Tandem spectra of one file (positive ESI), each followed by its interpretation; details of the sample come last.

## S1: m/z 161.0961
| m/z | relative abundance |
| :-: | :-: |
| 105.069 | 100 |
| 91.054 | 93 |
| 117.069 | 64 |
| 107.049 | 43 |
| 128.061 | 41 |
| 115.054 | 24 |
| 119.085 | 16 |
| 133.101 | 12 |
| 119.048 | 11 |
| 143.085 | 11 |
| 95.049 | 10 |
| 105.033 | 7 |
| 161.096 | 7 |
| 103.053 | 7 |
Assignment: Composition C11H13O+; not identified further. Estimated probability 1.00. It comes off at 696 s.
Assigned peaks: 91.054 C7H7+ (loss of C4H6O) | 95.049 C6H7O+ (loss of C5H6) | 103.053 C8H7+ (loss of C3H6O) | 105.033 C7H5O+ (loss of C4H8) | 105.069 C8H9+ (loss of C3H4O) | 107.049 C7H7O+ (loss of C4H6) | 115.054 C9H7+ (loss of C2H6O) | 117.069 C9H9+ (loss of C2H4O) | 119.048 C8H7O+ (loss of C3H6) | 119.085 C9H11+ (loss of C2H2O) | 128.061 C10H8+• | 133.101 C10H13+ (loss of CO) | 143.085 C11H11+ (loss of H2O) | 161.096 C11H13O+ precursor

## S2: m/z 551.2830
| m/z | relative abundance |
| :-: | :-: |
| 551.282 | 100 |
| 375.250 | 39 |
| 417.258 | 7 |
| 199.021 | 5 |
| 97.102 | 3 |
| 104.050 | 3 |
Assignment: Likely formula C27H44O10 ([M+Na]+, ion C27H44NaO10+). Estimated probability 0.98. It comes off at 912 s.
Assigned peaks: 199.021 C6H8NaO6+ | 375.250 C21H36NaO4+ | 551.282 C27H44NaO10+ precursor

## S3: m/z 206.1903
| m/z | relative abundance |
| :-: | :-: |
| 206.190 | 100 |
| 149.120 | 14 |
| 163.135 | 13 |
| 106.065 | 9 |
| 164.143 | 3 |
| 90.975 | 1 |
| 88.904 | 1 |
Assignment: Likely formula C14H23N ([M+H]+, ion C14H24N+). Estimated probability 0.99. It comes off at 700 s.
Assigned peaks: 106.065 C7H8N+ | 149.120 C10H15N+• | 163.135 C11H17N+• | 164.143 C11H18N+ (loss of C3H6) | 206.190 C14H24N+ precursor

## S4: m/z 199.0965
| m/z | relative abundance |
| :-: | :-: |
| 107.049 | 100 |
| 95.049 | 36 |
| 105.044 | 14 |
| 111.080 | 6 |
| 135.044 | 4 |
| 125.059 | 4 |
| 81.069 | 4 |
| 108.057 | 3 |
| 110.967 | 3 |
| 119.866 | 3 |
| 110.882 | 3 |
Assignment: Likely formula C10H14O4 ([M+H]+, ion C10H15O4+). Estimated probability 0.97. It comes off at 775 s.
Assigned peaks: 95.049 C6H7O+ | 107.049 C7H7O+ (loss of C3H8O3) | 111.080 C7H11O+ (loss of C3H4O3) | 125.059 C7H9O2+ (loss of C3H6O2) | 135.044 C8H7O2+ (loss of C2H8O2)

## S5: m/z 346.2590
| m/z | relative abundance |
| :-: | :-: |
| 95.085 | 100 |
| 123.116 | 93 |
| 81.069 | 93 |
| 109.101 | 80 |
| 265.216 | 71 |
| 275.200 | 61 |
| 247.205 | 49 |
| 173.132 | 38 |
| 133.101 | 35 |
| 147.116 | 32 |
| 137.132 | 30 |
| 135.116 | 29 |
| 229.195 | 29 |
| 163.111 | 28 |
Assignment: Likely formula C18H32O5 ([M+NH4]+, ion C18H36NO5+). Estimated probability 0.99. It comes off at 790 s.
Assigned peaks: 81.069 C6H9+ | 95.085 C7H11+ | 109.101 C8H13+ | 123.116 C9H15+ | 133.101 C10H13+ | 135.116 C10H15+ | 137.132 C10H17+ | 147.116 C11H15+ | 163.111 C11H15O+ | 173.132 C13H17+ | 229.195 C17H25+ | 247.205 C17H27O+ (loss of CH9NO4) | 265.216 C17H29O2+ (loss of CH7NO3) | 275.200 C18H27O2+ (loss of H9NO3)

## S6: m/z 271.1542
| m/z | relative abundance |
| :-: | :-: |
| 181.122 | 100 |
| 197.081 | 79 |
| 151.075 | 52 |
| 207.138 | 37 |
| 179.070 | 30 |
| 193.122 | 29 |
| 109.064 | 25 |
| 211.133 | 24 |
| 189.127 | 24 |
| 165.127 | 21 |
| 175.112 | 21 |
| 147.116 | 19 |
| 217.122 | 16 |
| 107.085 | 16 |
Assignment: Likely formula C14H22O5 ([M+H]+, ion C14H23O5+). Estimated probability 0.91. It comes off at 679 s.
Assigned peaks: 107.085 C8H11+ | 109.064 C7H9O+ | 147.116 C11H15+ | 151.075 C9H11O2+ | 165.127 C11H17O+ | 175.112 C12H15O+ (loss of C2H8O4) | 181.122 C11H17O2+ (loss of C3H6O3) | 189.127 C13H17O+ (loss of CH6O4) | 193.122 C12H17O2+ (loss of C2H6O3) | 197.081 C10H13O4+ (loss of C4H10O) | 207.138 C13H19O2+ (loss of CH2O2 + H2O) | 211.133 C12H19O3+ (loss of C2H4O2) | 217.122 C14H17O2+ (loss of 3 H2O)

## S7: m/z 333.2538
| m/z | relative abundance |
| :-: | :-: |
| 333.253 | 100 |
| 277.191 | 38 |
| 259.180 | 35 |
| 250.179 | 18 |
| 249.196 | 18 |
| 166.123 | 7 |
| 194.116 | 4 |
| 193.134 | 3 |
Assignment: Likely formula C20H32N2O2 ([M+H]+, ion C20H33N2O2+). Estimated probability 0.99. It comes off at 928 s.
Assigned peaks: 166.123 C10H16NO+ | 193.134 C11H17N2O+ | 194.116 C11H16NO2+ | 249.196 C15H25N2O+ (loss of C5H8O) | 250.179 C15H24NO2+ (loss of C5H9N) | 259.180 C16H23N2O+ (loss of C4H10O) | 277.191 C16H25N2O2+ (loss of C4H8) | 333.253 C20H33N2O2+ precursor
Possible structures for C20H32N2O2 [M+H]+ (probability): CC(C)(C)C(=O)Nc1cc(NC(=O)C(C)(C)C)cc(C(C)(C)C)c1 (in silico), p=20% | not listed, p=80%

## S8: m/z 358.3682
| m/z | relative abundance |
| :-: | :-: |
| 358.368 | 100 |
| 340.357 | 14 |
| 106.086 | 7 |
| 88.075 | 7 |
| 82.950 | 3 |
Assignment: Composition C22H48NO2+; not identified further. Estimated probability 1.00. It comes off at 892 s.
Assigned peaks: 340.357 C22H46NO+ (loss of H2O) | 358.368 C22H48NO2+ precursor

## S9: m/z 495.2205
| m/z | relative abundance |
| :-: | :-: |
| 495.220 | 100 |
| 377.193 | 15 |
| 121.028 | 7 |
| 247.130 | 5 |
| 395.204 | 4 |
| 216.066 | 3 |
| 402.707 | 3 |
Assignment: Likely formula C23H36O10 ([M+Na]+, ion C23H36NaO10+). Estimated probability 0.95. It comes off at 670 s.
Assigned peaks: 121.028 C7H5O2+ | 247.130 C13H20NaO3+ | 377.193 C19H30NaO6+ | 395.204 C19H32NaO7+ | 495.220 C23H36NaO10+ precursor

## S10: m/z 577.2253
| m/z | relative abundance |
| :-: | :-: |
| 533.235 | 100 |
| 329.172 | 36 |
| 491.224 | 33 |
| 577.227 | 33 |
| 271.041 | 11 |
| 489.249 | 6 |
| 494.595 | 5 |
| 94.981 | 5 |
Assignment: Likely formula C27H38O12 ([M+Na]+, ion C27H38NaO12+). Estimated probability 0.98. It comes off at 677 s.
Assigned peaks: 271.041 C9H12NaO8+ | 329.172 C18H26NaO4+ | 491.224 C24H36NaO9+ (loss of C3H2O3) | 533.235 C26H38NaO10+ (loss of CO2) | 577.227 C27H38NaO12+ precursor

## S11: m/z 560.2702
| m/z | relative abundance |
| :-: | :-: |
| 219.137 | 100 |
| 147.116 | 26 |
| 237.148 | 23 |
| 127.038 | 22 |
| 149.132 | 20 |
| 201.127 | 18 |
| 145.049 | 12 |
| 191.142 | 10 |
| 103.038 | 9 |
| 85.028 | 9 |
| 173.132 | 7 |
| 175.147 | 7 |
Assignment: Likely formula C26H38O12 ([M+NH4]+, ion C26H42NO12+). Estimated probability 0.87. It comes off at 696 s.
Assigned peaks: 85.028 C4H5O2+ | 103.038 C4H7O3+ | 127.038 C6H7O3+ | 145.049 C6H9O4+ | 147.116 C11H15+ | 149.132 C11H17+ | 173.132 C13H17+ | 175.147 C13H19+ | 191.142 C13H19O+ | 201.127 C14H17O+ | 219.137 C14H19O2+ | 237.148 C14H21O3+

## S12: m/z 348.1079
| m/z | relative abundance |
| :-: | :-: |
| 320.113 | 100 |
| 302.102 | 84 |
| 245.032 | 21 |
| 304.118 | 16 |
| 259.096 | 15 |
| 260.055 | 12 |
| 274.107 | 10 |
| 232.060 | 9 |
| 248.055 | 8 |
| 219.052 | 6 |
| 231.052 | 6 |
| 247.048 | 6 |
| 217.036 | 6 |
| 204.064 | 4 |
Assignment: Likely formula C17H17NO7 ([M+H]+, ion C17H18NO7+). Estimated probability 0.93. It comes off at 784 s.
Assigned peaks: 232.060 C12H10NO4+ | 245.032 C12H7NO5+• | 248.055 C12H10NO5+ | 259.096 C15H15O4+ (loss of C2H3NO3) | 260.055 C13H10NO5+ (loss of C4H8O2) | 274.107 C15H16NO4+ (loss of C2H2O3) | 302.102 C16H16NO5+ (loss of CH2O2) | 304.118 C16H18NO5+ (loss of CO2) | 320.113 C16H18NO6+ (loss of CO)

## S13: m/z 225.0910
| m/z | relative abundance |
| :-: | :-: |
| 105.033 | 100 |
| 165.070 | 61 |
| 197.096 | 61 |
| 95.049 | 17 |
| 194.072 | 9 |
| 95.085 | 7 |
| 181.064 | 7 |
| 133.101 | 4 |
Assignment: Composition C15H13O2+; not identified further. Estimated probability 1.00. It comes off at 894 s.
Assigned peaks: 95.049 C6H7O+ | 105.033 C7H5O+ | 165.070 C13H9+ (loss of C2H4O2) | 181.064 C13H9O+ (loss of C2H4O) | 197.096 C14H13O+ (loss of CO)
Possible structures for C15H14O3 [M+H-H2O]+ (probability): methyl 2-hydroxy-2,2-diphenylacetate, COC(=O)C(O)(c1ccccc1)c1ccccc1, p=12% | 2-hydroxy-2-methoxy-1,2-diphenylethanone, COC(O)(C(=O)c1ccccc1)c1ccccc1 (in silico), p=6% | not listed, p=82%

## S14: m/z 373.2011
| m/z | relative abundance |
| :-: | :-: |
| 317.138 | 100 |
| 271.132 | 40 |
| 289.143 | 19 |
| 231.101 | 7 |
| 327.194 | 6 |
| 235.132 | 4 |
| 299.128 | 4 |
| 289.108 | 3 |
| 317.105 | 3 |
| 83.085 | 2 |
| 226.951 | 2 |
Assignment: Composition C22H29O5+; not identified further. Estimated probability 1.00. It comes off at 938 s.
Assigned peaks: 231.101 C14H15O3+ | 235.132 C14H19O3+ | 271.132 C17H19O3+ | 289.143 C17H21O4+ (loss of C5H8O) | 299.128 C18H19O4+ (loss of C4H10O) | 317.138 C18H21O5+ (loss of C4H8) | 327.194 C21H27O3+ (loss of CH2O2)

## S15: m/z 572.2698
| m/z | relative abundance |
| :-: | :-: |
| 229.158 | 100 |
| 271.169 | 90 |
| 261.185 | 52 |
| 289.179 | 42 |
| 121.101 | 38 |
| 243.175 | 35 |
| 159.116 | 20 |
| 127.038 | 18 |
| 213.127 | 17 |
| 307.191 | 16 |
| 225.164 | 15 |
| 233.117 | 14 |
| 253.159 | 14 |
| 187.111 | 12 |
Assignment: Likely formula C27H38O12 ([M+NH4]+, ion C27H42NO12+). Estimated probability 0.99. It comes off at 677 s.
Assigned peaks: 121.101 C9H13+ | 127.038 C6H7O3+ | 159.116 C12H15+ | 187.111 C13H15O+ | 213.127 C15H17O+ | 225.164 C17H21+ | 229.158 C16H21O+ | 233.117 C14H17O3+ | 253.159 C18H21O+ | 261.185 C17H25O2+ | 271.169 C18H23O2+ | 289.179 C18H25O3+

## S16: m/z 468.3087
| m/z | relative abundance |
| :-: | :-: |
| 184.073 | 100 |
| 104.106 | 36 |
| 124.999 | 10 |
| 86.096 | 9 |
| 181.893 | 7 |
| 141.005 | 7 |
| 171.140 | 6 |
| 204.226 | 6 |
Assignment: LPC 14:0, C22H46NO7P, [M+H]+; lysophosphatidylcholine by its class-specific fragments. It comes off at 851 s.
Assigned peaks: 86.096 C5H12N+ | 104.106 C5H14NO+ | 124.999 C2H6O4P+ | 184.073 C5H15NO4P+

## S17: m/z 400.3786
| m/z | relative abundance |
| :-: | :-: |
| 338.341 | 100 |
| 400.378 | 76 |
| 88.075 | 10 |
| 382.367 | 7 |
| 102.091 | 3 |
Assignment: Likely formula C24H49NO3 ([M+H]+, ion C24H50NO3+). Estimated probability 0.91. It comes off at 869 s.
Assigned peaks: 88.075 C4H10NO+ | 338.341 C22H44NO+ (loss of C2H6O2) | 382.367 C24H48NO2+ (loss of H2O) | 400.378 C24H50NO3+ precursor
Possible structures for C24H49NO3 [M+H]+ (probability): CCCCCCCCC=CCCCCCCCCN(CCO)CCOCCO, p=46% | not listed, p=54%

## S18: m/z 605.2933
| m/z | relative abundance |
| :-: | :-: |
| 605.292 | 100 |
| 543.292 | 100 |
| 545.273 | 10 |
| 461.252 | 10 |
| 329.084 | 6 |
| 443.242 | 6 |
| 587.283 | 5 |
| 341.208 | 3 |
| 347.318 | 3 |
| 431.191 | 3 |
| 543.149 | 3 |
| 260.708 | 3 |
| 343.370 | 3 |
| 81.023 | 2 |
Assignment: Likely formula C30H46O11 ([M+Na]+, ion C30H46NaO11+). Estimated probability 0.97. It comes off at 716 s.
Assigned peaks: 329.084 C12H18NaO9+ | 443.242 C26H35O6+ | 461.252 C26H37O7+ | 543.292 C29H44NaO8+ (loss of CH2O3) | 545.273 C30H41O9+ (loss of H5NaO2) | 605.292 C30H46NaO11+ precursor

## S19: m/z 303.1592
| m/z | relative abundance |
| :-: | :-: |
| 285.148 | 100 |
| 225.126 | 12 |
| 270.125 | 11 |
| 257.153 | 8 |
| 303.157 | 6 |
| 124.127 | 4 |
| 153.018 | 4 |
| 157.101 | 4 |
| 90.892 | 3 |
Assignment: Likely formula C18H22O4 ([M+H]+, ion C18H23O4+). Estimated probability 0.73. It comes off at 678 s.
Assigned peaks: 153.018 C7H5O4+ | 157.101 C12H13+ | 225.126 C16H17O+ (loss of C2H6O3) | 257.153 C17H21O2+ (loss of CH2O2) | 270.125 C17H18O3+• | 285.148 C18H21O3+ (loss of H2O) | 303.157 C18H23O4+ precursor
Possible structures for C18H22O4 [M+H]+ (probability): CC1(C)CCCC2(C)c3cc(O)c(C(=O)O)cc3C(=O)CC12 (in silico), p=5% | Compound3 from S.guyanensis, CC1(C)C(=O)CCC2(C)c3cc(O)c(C(=O)O)cc3CCC12, p=5% | CC1=C2C=C3CCC4C(C)(C)OC(=O)C4(C)C3CC2OC1=O, p=4% | CC1=CC2c3c(cc(C)c(C(=O)O)c3O)OC(C)(C)C2CC1, p=3% | not listed, p=83%

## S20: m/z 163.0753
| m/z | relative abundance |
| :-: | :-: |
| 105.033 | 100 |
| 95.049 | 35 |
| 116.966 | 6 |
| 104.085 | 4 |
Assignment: Likely formula C10H10O2 ([M+H]+, ion C10H11O2+). Estimated probability 0.93. It comes off at 751 s.
Assigned peaks: 95.049 C6H7O+ (loss of C4H4O) | 105.033 C7H5O+ (loss of C3H6O)
Possible structures for C10H10O2 [M+H]+ (probability): Benzoylacetone, CC(=O)CC(=O)c1ccccc1, p=37% | Allyl benzoate, C=CCOC(=O)c1ccccc1, p=12% | cyclopropyl benzoate, O=C(OC1CC1)c1ccccc1, p=6% | not listed, p=45%

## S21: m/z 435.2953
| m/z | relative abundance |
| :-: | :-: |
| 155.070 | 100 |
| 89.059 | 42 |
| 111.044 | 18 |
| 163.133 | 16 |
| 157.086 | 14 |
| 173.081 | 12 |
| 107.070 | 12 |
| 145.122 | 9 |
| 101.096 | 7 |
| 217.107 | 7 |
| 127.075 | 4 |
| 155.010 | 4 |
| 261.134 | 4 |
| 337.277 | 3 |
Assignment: Neutral formula C22H42O8 ([M+H]+); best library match Bis[2-(2-butoxyethoxy)ethyl] hexandioate, SMILES CCCCOCCOCCOC(=O)CCCCC(=O)OCCOCCOCCCC. No standard was run, so an isomer is possible. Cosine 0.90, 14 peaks. It comes off at 951 s.
Assigned peaks: 89.059 C4H9O2+ | 101.096 C6H13O+ | 107.070 C4H11O3+ | 111.044 C6H7O2+ | 127.075 C7H11O2+ | 145.122 C8H17O2+ | 155.070 C8H11O3+ | 157.086 C8H13O3+ | 163.133 C8H19O3+ | 173.081 C8H13O4+

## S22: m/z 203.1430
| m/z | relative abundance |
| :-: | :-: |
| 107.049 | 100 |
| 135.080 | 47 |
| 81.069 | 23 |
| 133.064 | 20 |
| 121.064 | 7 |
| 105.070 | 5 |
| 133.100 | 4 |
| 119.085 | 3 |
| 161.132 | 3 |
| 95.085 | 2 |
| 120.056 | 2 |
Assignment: Composition C14H19O+; not identified further. May be an in-source fragment. Estimated probability 1.00. It comes off at 886 s.
Assigned peaks: 81.069 C6H9+ | 105.070 C8H9+ (loss of C6H10O) | 107.049 C7H7O+ (loss of C7H12) | 121.064 C8H9O+ (loss of C6H10) | 133.064 C9H9O+ (loss of C5H10) | 135.080 C9H11O+ (loss of C5H8)

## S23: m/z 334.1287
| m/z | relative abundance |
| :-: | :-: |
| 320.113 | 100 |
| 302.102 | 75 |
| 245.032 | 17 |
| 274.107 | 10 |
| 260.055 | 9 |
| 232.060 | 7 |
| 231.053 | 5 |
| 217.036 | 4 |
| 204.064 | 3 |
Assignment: Likely formula C17H19NO6 ([M+H]+, ion C17H20NO6+). Estimated probability 0.92. It comes off at 898 s.
Assigned peaks: 232.060 C12H10NO4+ | 245.032 C12H7NO5+• | 260.055 C13H10NO5+ (loss of C4H10O) | 274.107 C15H16NO4+ (loss of C2H4O2) | 302.102 C16H16NO5+ (loss of CH4O) | 320.113 C16H18NO6+ (loss of CH2)

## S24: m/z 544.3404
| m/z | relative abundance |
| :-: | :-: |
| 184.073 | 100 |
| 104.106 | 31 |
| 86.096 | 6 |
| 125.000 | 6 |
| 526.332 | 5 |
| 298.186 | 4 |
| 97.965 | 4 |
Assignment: Level 3: LPC 20:4 | C28H50NO7P | [M+H]+. The chain is known only by its carbons and double bonds. It comes off at 902 s.
Assigned peaks: 86.096 C5H12N+ | 104.106 C5H14NO+ | 125.000 C2H6O4P+ | 184.073 C5H15NO4P+

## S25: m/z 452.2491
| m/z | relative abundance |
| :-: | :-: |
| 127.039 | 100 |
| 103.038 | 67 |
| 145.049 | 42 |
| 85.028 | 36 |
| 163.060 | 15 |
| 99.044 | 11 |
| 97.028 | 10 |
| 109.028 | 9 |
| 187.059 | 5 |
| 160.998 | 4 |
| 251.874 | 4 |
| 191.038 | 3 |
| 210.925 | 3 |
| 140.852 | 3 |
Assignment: Likely formula C20H34O10 ([M+NH4]+, ion C20H38NO10+). Likely class: Saccharolipids. Estimated probability 0.98. It comes off at 671 s.
Assigned peaks: 85.028 C4H5O2+ | 97.028 C5H5O2+ | 99.044 C5H7O2+ | 103.038 C4H7O3+ | 109.028 C6H5O2+ | 127.039 C6H7O3+ | 145.049 C6H9O4+ | 163.060 C6H11O5+ | 187.059 C8H11O5+
Possible structures for C20H34O10 [M+NH4]+ (probability): C=CC(CCCCC)OC1OC(COC(=O)CC(C)(O)CC(=O)O)C(O)C(O)C1O (in silico), p=16% | not listed, p=84%

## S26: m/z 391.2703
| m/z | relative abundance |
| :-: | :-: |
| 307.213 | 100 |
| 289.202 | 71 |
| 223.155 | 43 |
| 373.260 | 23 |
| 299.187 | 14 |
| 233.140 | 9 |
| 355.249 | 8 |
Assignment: Likely formula C21H34N4O3 ([M+H]+, ion C21H35N4O3+). Estimated probability 0.91. It comes off at 730 s.
Assigned peaks: 223.155 C11H19N4O+ | 299.187 C19H25NO2+• | 355.249 C21H31N4O+ (loss of 2 H2O) | 373.260 C21H33N4O2+ (loss of H2O)
Possible structures for C21H34N4O3 [M+H]+ (probability): CCCCC(=O)Nc1cc(NC(=O)CCCC)c(NC(=O)CCCC)cc1N (in silico), p=13% | CC(C)(C)C(=O)Nc1cc(NC(=O)C(C)(C)C)c(NC(=O)C(C)(C)C)cc1N (in silico), p=5% | not listed, p=82%

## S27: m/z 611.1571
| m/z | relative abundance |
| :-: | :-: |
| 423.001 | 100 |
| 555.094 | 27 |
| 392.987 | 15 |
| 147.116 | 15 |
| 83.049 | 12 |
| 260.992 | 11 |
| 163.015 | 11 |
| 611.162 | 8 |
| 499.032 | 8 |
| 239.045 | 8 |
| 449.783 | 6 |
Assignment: Best formula C23H25F2N8O8P as [M+H]+; not identified further. It comes off at 874 s.
Assigned peaks: 83.049 C5H7O+ | 147.116 C11H15+ | 423.001 C9H6F2N8O8P+ | 499.032 C15H10F2N8O8P+ | 555.094 C19H18F2N8O8P+ (loss of C4H8) | 611.162 C23H26F2N8O8P+ precursor

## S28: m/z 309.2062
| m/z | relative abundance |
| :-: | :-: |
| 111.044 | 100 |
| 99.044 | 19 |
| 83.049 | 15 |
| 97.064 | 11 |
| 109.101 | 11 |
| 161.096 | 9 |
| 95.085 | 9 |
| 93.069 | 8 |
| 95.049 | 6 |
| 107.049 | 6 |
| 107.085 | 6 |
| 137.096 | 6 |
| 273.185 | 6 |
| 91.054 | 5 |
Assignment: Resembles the [M+H-H2O]+ spectrum of FA 18:3;O2 (m/z 293.2111); the precursor differs by +O. That gives C18H29O4+. Treat the relationship as a lead only. It comes off at 749 s.
Assigned peaks: 83.049 C5H7O+ | 91.054 C7H7+ | 93.069 C7H9+ | 95.049 C6H7O+ | 95.085 C7H11+ | 97.064 C6H9O+ | 99.044 C5H7O2+ | 107.049 C7H7O+ | 107.085 C8H11+ | 109.101 C8H13+ | 111.044 C6H7O2+ | 137.096 C9H13O+ | 161.096 C11H13O+

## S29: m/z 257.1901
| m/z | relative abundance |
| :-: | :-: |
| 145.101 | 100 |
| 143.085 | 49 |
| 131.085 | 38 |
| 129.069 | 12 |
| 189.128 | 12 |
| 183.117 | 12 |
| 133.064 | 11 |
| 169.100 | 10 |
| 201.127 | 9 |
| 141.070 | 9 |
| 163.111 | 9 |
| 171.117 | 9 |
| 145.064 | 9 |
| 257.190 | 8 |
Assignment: Composition C18H25O+; not identified further. Estimated probability 0.99. It comes off at 789 s.
Assigned peaks: 129.069 C10H9+ | 131.085 C10H11+ | 133.064 C9H9O+ | 141.070 C11H9+ | 143.085 C11H11+ | 145.064 C10H9O+ | 145.101 C11H13+ | 163.111 C11H15O+ (loss of C7H10) | 169.100 C13H13+ (loss of C5H12O) | 171.117 C13H15+ (loss of C5H10O) | 183.117 C14H15+ (loss of C4H10O) | 189.128 C13H17O+ (loss of C5H8) | 201.127 C14H17O+ (loss of C4H8) | 257.190 C18H25O+ precursor

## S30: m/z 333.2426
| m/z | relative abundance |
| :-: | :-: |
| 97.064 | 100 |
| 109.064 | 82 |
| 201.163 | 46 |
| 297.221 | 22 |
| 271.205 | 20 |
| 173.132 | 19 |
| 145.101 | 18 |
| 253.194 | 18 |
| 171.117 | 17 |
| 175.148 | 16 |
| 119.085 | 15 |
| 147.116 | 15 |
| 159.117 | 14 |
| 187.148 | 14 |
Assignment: Composition C21H33O3+; not identified further. Likely class: Steroids and steroid derivatives. Estimated probability 1.00. It comes off at 695 s.
Assigned peaks: 97.064 C6H9O+ | 109.064 C7H9O+ | 119.085 C9H11+ | 145.101 C11H13+ | 147.116 C11H15+ | 159.117 C12H15+ | 171.117 C13H15+ | 173.132 C13H17+ | 175.148 C13H19+ | 187.148 C14H19+ | 201.163 C15H21+ | 253.194 C19H25+ (loss of C2H8O3) | 271.205 C19H27O+ (loss of C2H6O2) | 297.221 C21H29O+ (loss of 2 H2O)

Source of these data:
Organism or sample type: Sorghum bicolor
Acquired on: Orbitrap Fusion
Method: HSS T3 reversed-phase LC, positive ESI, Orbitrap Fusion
Strain: accession PI56
Material: root
Data set: Sorghum Root Metabolomics
MassIVE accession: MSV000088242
